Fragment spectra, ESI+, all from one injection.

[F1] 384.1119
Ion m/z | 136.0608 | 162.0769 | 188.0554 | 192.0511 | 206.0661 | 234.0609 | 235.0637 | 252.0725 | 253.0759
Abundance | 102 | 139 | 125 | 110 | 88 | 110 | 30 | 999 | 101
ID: Putatively S-N6-succinyladenosine (C14H17N5O8, [M+H]+): O1C(CO)C(O)C(O)C1n1cnc2c(NC(CC(=O)O)C(=O)O)ncnc21. Belongs to Purine nucleosides. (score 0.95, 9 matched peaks). tR 539 s.
Annotated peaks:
  252.0725: C9H10N5O4+ (*n1cnc2c(NC(CC(=O)O)C(=O)O)ncnc21)

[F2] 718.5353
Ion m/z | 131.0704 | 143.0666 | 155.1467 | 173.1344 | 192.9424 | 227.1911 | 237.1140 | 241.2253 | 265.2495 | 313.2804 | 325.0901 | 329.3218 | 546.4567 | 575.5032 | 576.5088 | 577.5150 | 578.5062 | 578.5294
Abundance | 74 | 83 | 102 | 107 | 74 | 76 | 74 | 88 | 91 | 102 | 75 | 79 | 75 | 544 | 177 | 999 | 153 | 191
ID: PE 34:1, C39H76NO8P, [M+H]+; phosphatidylethanolamine by its class-specific fragments. Only the total of carbons and double bonds is known. tR 767 s.
Annotated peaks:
  131.0704: C6H11O3+
  173.1344: C13H17+
  237.1140: C13H17O4+
  265.2495: C18H33O+
  329.3218: C24H41+
  575.5032: C37H67O4+ loss of C2H10NO4P
  578.5294: C33H73NO4P+ loss of C6H4O4

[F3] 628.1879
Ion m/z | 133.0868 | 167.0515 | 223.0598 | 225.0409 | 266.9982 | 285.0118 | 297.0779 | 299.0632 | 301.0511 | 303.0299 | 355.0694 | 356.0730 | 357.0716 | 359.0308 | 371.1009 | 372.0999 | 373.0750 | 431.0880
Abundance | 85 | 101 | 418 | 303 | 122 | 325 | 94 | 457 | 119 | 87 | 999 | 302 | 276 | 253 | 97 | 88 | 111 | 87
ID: Composition C27H34NO16+; not identified further. tR 739 s.
Annotated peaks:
  133.0868: C6H13O3+
  223.0598: C11H11O5+
  225.0409: C10H9O6+
  266.9982: C7H7O11+
  297.0779: C17H13O5+
  373.0750: C15H17O11+

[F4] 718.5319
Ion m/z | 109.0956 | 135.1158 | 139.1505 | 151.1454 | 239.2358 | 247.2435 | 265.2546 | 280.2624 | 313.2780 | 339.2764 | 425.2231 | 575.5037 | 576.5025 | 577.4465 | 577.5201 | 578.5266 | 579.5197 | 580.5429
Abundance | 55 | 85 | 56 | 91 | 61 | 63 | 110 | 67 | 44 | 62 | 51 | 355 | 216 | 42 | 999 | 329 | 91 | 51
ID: C39H77NO8P+; most likely C39H76NO8P as [M+H]+. No structure assigned. Likely class: Glycerophospholipids. tR 1125 s.
Annotated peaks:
  135.1158: C10H15+
  239.2358: C16H31O+
  247.2435: C18H31+
  265.2546: C18H33O+
  280.2624: C18H34NO+
  575.5037: C37H67O4+ loss of C2H10NO4P
  576.5025: C36H66NO4+ loss of C3H11O4P
  577.5201: C37H69O4+ loss of C2H8NO4P
  578.5266: C33H73NO4P+ loss of C6H4O4

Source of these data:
Source given for the study: Colostethus panamansis
Instrument: maXis
Sample metadata: extract: ethyl acetate; medium: R2A broth; setting: ventral skin
Dataset: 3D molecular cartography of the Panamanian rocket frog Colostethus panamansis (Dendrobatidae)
Keywords: Colostethus panamansis, 3D molecular cartography, skin-associated bacteria
